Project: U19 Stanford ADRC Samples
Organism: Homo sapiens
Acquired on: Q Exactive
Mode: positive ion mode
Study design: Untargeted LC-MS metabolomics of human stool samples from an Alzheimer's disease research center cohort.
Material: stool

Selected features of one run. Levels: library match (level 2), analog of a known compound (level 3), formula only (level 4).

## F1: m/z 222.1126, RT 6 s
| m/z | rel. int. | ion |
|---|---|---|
| 58.0656 | 50 | C3H8N+ |
| 60.0812 | 7 | C3H10N+ |
| 73.0287 | 14 | C3H5O2+ |
| 89.0598 | 6 |  |
| 91.0543 | 14 | C7H7+ |
| 93.0701 | 11 | C7H9+ |
| 113.9639 | 9 |  |
| 119.0494 | 58 | C8H7O+ |
| 121.0649 | 7 | C8H9O+ |
| 135.0443 | 14 | C8H7O2+ (C4H9NO lost) |
| 141.9589 | 14 |  |
| 155.9748 | 11 |  |
| 159.9692 | 8 |  |
| 163.0391 | 15 | C9H7O3+ (C3H9N lost) |
| 165.0551 | 13 | C9H9O3+ (C3H7N lost) |
| 178.1229 | 63 | C11H16NO+ (CO2 lost) |
| 200.9728 | 12 |  |
| 222.1127 | 100 | C12H16NO3+ precursor |
ID: The ion is C12H16NO3+.

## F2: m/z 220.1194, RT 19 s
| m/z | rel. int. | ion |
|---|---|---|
| 72.0811 | 1 |  |
| 85.0285 | 1 |  |
| 86.0965 | 1 |  |
| 97.0285 | 1 |  |
| 113.0598 | 1 |  |
| 125.0235 | 1 |  |
| 136.0621 | 3 | C5H6N5+ protonated adenine |
| 138.0553 | 1 |  |
| 148.0620 | 17 | C6H6N5+ (piece *CNc1nc[nH]c2ncnc1-2) |
| 149.0653 | 1 |  |
| 160.0617 | 3 | C7H6N5+ (C3H8O lost) |
| 162.0775 | 1 |  |
| 185.0822 | 1 | C10H9N4+ (H2O + NH3 lost) |
| 202.1091 | 4 | C10H12N5+ (H2O lost) |
| 220.1194 | 100 | C10H14N5O+ precursor |
ID: Zeatin, CC(=CCNc1nc[nH]c2ncnc1-2)CO; C10H13N5O, [M+H]+. No standard was run. Likely class: Imidazopyrimidines.
Candidates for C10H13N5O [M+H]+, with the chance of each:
- Zeatin, CC(=CCNc1nc[nH]c2ncnc1-2)CO, p=90%
- other, p=10%

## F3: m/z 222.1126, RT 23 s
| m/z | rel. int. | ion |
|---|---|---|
| 58.0653 | 2 | C3H8N+ |
| 84.0809 | 2 | C5H10N+ |
| 85.0285 | 3 | C4H5O2+ |
| 87.0441 | 2 | C4H7O2+ |
| 119.0493 | 2 | C8H7O+ |
| 126.0552 | 2 | C6H8NO2+ (C6H8O lost) |
| 136.0760 | 2 | C8H10NO+ (C4H6O2 lost) |
| 138.0553 | 5 | C7H8NO2+ (C5H8O lost) |
| 145.0498 | 6 |  |
| 158.0812 | 3 | C7H12NO3+ (C5H4 lost) |
| 176.0712 | 3 | C10H10NO2+ (C2H6O lost) |
| 176.1072 | 19 | C11H14NO+ (CH2O2 lost) |
| 177.1106 | 3 |  |
| 178.0864 | 7 | C10H12NO2+ (C2H4O lost) |
| 178.1228 | 4 | C11H16NO+ (CO2 lost) |
| 194.1180 | 3 | C11H16NO2+ (CO lost) |
| 205.0974 | 2 |  |
| 222.1126 | 100 | C12H16NO3+ precursor |
ID: The ion is C12H16NO3+.

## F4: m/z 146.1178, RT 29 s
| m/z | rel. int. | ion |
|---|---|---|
| 55.0548 | 25 | C4H7+ (C3H9NO2 lost) |
| 60.0812 | 35 | C3H10N+ (C4H6O2 lost) |
| 83.0493 | 16 | C5H7O+ (C2H9NO lost) |
| 84.0446 | 33 | C4H6NO+ (C3H10O lost) |
| 84.0809 | 59 | C5H10N+ (C2H6O2 lost) |
| 86.0602 | 27 | C4H8NO+ (C3H8O lost) |
| 86.0965 | 7 | C5H12N+ (C2H4O2 lost) |
| 87.0442 | 59 | C4H7O2+ (C3H9N lost) |
| 100.0758 | 8 | C5H10NO+ (C2H6O lost) |
| 100.1122 | 13 | C6H14N+ (CH2O2 lost) |
| 101.0599 | 61 | C5H9O2+ (C2H7N lost) |
| 102.0551 | 10 | C4H8NO2+ (C3H8 lost) |
| 119.0529 | 8 |  |
| 128.0708 | 8 |  |
| 128.1072 | 11 | C7H14NO+ (H2O lost) |
| 130.0502 | 16 |  |
| 130.0866 | 26 | C6H12NO2+ (CH4 lost) |
| 146.1178 | 100 | C7H16NO2+ precursor |
ID: The ion is C7H16NO2+.

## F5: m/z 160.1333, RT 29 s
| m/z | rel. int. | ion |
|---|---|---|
| 55.0548 | 8 | C4H7+ |
| 60.0812 | 15 | C3H10N+ |
| 70.0655 | 9 | C4H8N+ (C4H10O2 lost) |
| 72.9374 | 9 |  |
| 86.0966 | 17 | C5H12N+ (C3H6O2 lost) |
| 97.0649 | 13 | C6H9O+ (C2H9NO lost) |
| 100.0394 | 24 |  |
| 101.0599 | 33 | C5H9O2+ (C3H9N lost) |
| 113.9639 | 57 |  |
| 114.1280 | 84 | C7H16N+ (CH2O2 lost) |
| 115.0393 | 8 |  |
| 115.1312 | 8 |  |
| 128.0345 | 12 |  |
| 131.9745 | 14 |  |
| 142.0865 | 8 |  |
| 142.1229 | 61 | C8H16NO+ (H2O lost) |
| 143.1262 | 10 |  |
| 160.1333 | 100 | C8H18NO2+ precursor |
ID: The ion is C8H18NO2+. Likely class: Carboxylic acids and derivatives.

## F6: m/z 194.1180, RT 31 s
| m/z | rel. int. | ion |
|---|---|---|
| 57.0704 | 7 | C4H9+ |
| 58.0657 | 5 | C3H8N+ |
| 81.0338 | 2 |  |
| 87.0442 | 4 | C4H7O2+ |
| 89.0598 | 4 |  |
| 96.0445 | 66 | C5H6NO+ (C6H10O lost) |
| 100.0758 | 3 |  |
| 101.0599 | 2 |  |
| 107.0731 | 3 |  |
| 108.0809 | 2 |  |
| 110.0602 | 4 | C6H8NO+ (C5H8O lost) |
| 135.0443 | 5 | C8H7O2+ (C3H9N lost) |
| 140.0346 | 2 |  |
| 150.0917 | 4 | C9H12NO+ (C2H4O lost) |
| 167.0705 | 4 |  |
| 176.0708 | 3 |  |
| 178.0866 | 11 | C10H12NO2+ (CH4 lost) |
| 194.1181 | 100 | C11H16NO2+ precursor |
ID: The ion is C11H16NO2+.

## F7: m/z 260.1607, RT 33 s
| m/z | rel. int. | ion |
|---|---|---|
| 69.0702 | 4 |  |
| 83.0605 | 39 | C4H7N2+ |
| 84.0445 | 37 | C4H6NO+ |
| 86.0965 | 56 | C5H12N+ |
| 101.0711 | 7 | C4H9N2O+ |
| 129.0661 | 24 | C5H9N2O2+ |
| 132.1022 | 30 | C6H14NO2+ |
| 143.1181 | 21 | C7H15N2O+ |
| 157.1337 | 3 |  |
| 171.1129 | 4 |  |
| 196.1449 | 22 | C10H18N3O+ (CH2O2 + H2O lost) |
| 197.1289 | 74 | C10H17N2O2+ (CH5NO2 lost) |
| 198.1323 | 8 |  |
| 225.1232 | 3 |  |
| 242.1500 | 100 | C11H20N3O3+ (H2O lost) |
| 243.1341 | 39 | C11H19N2O4+ (NH3 lost) |
| 243.1532 | 13 |  |
| 244.1377 | 5 |  |
ID: C11H22N3O4+; most likely C11H21N3O4 as [M+H]+. No structure assigned. Likely class: Carboxylic acids and derivatives.
Candidates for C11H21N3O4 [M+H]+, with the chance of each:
- Gln-Ile, CCC(C)C(NC(=O)C(N)CCC(N)=O)C(=O)O, p=10%
- Gln-Leu, CC(C)CC(NC(=O)C(N)CCC(N)=O)C(=O)O, p=6%
- other, p=84%

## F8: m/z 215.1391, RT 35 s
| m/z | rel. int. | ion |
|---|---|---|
| 55.0548 | 2 | C4H7+ |
| 70.0655 | 13 | C4H8N+ pyrrolinium (proline/pyrrolidine immonium) |
| 72.0811 | 60 | C4H10N+ valine immonium |
| 73.0844 | 2 |  |
| 86.0966 | 7 | C5H12N+ |
| 116.0708 | 100 | C5H10NO2+ (piece *N1CCCC1C(=O)O) |
| 117.0741 | 6 |  |
| 170.0813 | 3 | C8H12NO3+ (C2H7N lost) |
| 198.0766 | 6 |  |
| 215.1392 | 11 | C10H19N2O3+ precursor |
ID: Level 2: Valylproline | C10H18N2O3 | [M+H]+ | CC(C)C(N)C(=O)N1CCCC1C(=O)O Regioisomers cannot be ruled out by MS2. (Carboxylic acids and derivatives)
